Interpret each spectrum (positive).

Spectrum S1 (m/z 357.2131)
70.065	999	C4H8N+
83.060	288	C4H7N2+
84.044	217	C4H6NO+
84.081	92	C5H10N+
86.096	300	C5H12N+
132.102	288	C6H14NO2+
180.113	138	C9H14N3O+ loss of C7H15NO4
181.097	197	C9H13N2O2+ loss of C7H16N2O3
208.108	139	C10H14N3O2+ loss of C6H15NO3
209.092	178	C10H13N2O3+ loss of C6H16N2O2
229.155	69	C11H21N2O3+ loss of C5H8N2O2
339.202	346	C16H27N4O4+ loss of H2O
340.186	53	C16H26N3O5+ loss of NH3
357.212	52	precursor
Which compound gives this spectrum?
Likely formula C16H28N4O5 ([M+H]+, ion C16H29N4O5+). Elutes at 131 s.
Possible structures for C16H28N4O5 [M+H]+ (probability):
Gln-Pro-Ile, CCC(C)C(NC(=O)C1CCCN1C(=O)C(N)CCC(N)=O)C(=O)O (11%)
Gln-Ile-Pro, CCC(C)C(NC(=O)C(N)CCC(N)=O)C(=O)N1CCCC1C(=O)O (6%)
none of these (83%)

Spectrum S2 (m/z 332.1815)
70.065	263	C4H8N+
72.081	687	C4H10N+
84.044	222	C4H6NO+
86.096	999	C5H12N+
102.055	211	C4H8NO2+
132.102	224	C6H14NO2+
142.086	127	C7H12NO2+ loss of C7H14N2O4
155.082	120	C7H11N2O2+ loss of C7H15NO4
173.092	185	C7H13N2O3+ loss of C7H13NO3
185.165	202	C10H21N2O+ loss of C4H5NO5
187.108	525	C8H15N2O3+ loss of C6H11NO3
201.087	181	C8H13N2O4+ loss of C6H13NO2
213.160	127	C11H21N2O2+ loss of C3H5NO4
215.103	176	C9H15N2O4+ loss of C5H11NO2
What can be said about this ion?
Likely formula C14H25N3O6 ([M+H]+, ion C14H26N3O6+). Elutes at 131 s.

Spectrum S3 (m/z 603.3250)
70.065	999	C4H8N+
72.081	219	C4H10N+
84.044	72	C4H6NO+
84.081	97	C5H10N+
86.096	83	C5H12N+
98.060	120	C5H8NO+
110.071	715	C5H8N3+
126.055	80	C6H8NO2+
167.093	83	C7H11N4O+
169.133	87	C9H17N2O+
292.140	71
407.204	102	C18H27N6O5+ loss of C10H16N2O2
488.261	160	C23H34N7O5+ loss of C5H9NO2
603.326	272	precursor
Best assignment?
Likely formula C28H42N8O7 ([M+H]+, ion C28H43N8O7+). Likely class: Polypeptides. Elutes at 133 s.
Possible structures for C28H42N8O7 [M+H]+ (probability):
CC(C)C(N)C(=O)N1CCCC1C(=O)N1CCCC1C(=O)NCC(=O)NC(Cc1cnc[nH]1)C(=O)N1CCCC1C(=O)O (in silico) (23%)
none of these (77%)

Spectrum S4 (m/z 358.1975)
70.065	999	C4H8N+
72.081	38
84.044	120	C4H6NO+
84.081	56	C5H10N+
86.096	269	C5H12N+
102.055	27
110.071	36
132.102	173	C6H14NO2+
181.097	110	C9H13N2O2+ loss of C7H15NO4
209.092	110	C10H13N2O3+ loss of C6H15NO3
211.144	36
229.155	28
245.113	278	C10H17N2O5+ loss of C6H11NO
358.197	124	precursor
What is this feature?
Likely formula C16H27N3O6 ([M+H]+, ion C16H28N3O6+). Elutes at 133 s.
Possible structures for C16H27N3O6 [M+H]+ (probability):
Pro-Glu-Ile, CCC(C)C(NC(=O)C(CCC(=O)O)NC(=O)C1CCCN1)C(=O)O (12%)
Glu-Ile-Pro, CCC(C)C(NC(=O)C(N)CCC(=O)O)C(=O)N1CCCC1C(=O)O (3%)
none of these (85%)

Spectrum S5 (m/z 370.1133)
69.034	45	C4H5O+
70.065	90	C4H8N+
72.081	29
81.034	20
84.081	40
85.028	142	C4H5O2+
86.096	33
97.028	45	C5H5O2+
110.071	72
127.039	26
162.055	999	C9H8NO2+
190.050	171	C10H8NO3+ loss of C6H12O6
204.066	34
208.060	417	C10H10NO4+ loss of C6H10O5
Identity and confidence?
The ion is C16H20NO9+. Elutes at 135 s.

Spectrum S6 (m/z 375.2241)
55.055	64	C4H7+
70.065	255	C4H8N+
72.081	999	C4H10N+
74.060	99	C3H8NO+
84.044	103	C4H6NO+
84.081	132	C5H10N+
86.096	297	C5H12N+
110.071	70	C5H8N3+
120.081	63	C8H10N+
129.102	71	C6H13N2O+
141.066	77	C6H9N2O2+
159.077	47	C6H11N2O3+
217.155	113	C10H21N2O3+ loss of C6H10N2O3
240.134	157	C11H18N3O3+ loss of C5H13NO3
What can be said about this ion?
Likely formula C16H30N4O6 ([M+H]+, ion C16H31N4O6+). Elutes at 135 s.

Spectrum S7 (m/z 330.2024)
56.050	28
70.065	999	C4H8N+
72.081	24
74.060	121	C3H8NO+
84.044	24
86.096	100	C5H12N+
116.071	26
132.102	21
153.102	25
171.113	107	C8H15N2O2+ loss of C7H13NO3
199.108	113	C9H15N2O3+ loss of C6H13NO2
217.118	50	C9H17N2O4+ loss of C6H11NO
229.155	309	C11H21N2O3+ loss of C4H7NO2
330.203	223	precursor
What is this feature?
Likely formula C15H27N3O5 ([M+H]+, ion C15H28N3O5+). Elutes at 137 s.
Possible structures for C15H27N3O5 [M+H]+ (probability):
Thr-Pro-Ile, CCC(C)C(NC(=O)C1CCCN1C(=O)C(N)C(C)O)C(=O)O (50%)
Thr-Pro-Leu, CC(C)CC(NC(=O)C1CCCN1C(=O)C(N)C(C)O)C(=O)O (9%)
none of these (41%)

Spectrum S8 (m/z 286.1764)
70.065	999	C4H8N+
72.081	45	C4H10N+
84.081	31
86.096	153	C5H12N+
116.071	175	C5H10NO2+ loss of C8H14N2O2
127.087	317	C6H11N2O+ loss of C7H13NO3
129.102	13
143.118	57	C7H15N2O+ loss of C6H9NO3
155.082	203	C7H11N2O2+ loss of C6H13NO2
171.113	12
229.155	65	C11H21N2O3+ loss of C2H3NO
268.165	13
269.150	14
286.175	130	precursor
What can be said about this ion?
Likely formula C13H23N3O4 ([M+H]+, ion C13H24N3O4+). Elutes at 138 s.
Possible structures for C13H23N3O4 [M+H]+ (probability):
Gly-Pro-Ile, CCC(C)C(NC(=O)C1CCCN1C(=O)CN)C(=O)O (16%)
Gly-Pro-Leu, CC(C)CC(NC(=O)C1CCCN1C(=O)CN)C(=O)O (10%)
none of these (74%)

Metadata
Sample origin: Mus musculus
Mass spectrometer: Q Exactive
Study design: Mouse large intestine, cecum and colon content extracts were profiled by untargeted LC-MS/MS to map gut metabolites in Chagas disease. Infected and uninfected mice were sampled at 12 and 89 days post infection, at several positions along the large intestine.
Time: 89 days post infection
Material: colon contents
Method: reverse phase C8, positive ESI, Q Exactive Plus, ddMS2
Treatment: uninfected control
Study: Mice GIMap Large-Intestine Positive
Accession: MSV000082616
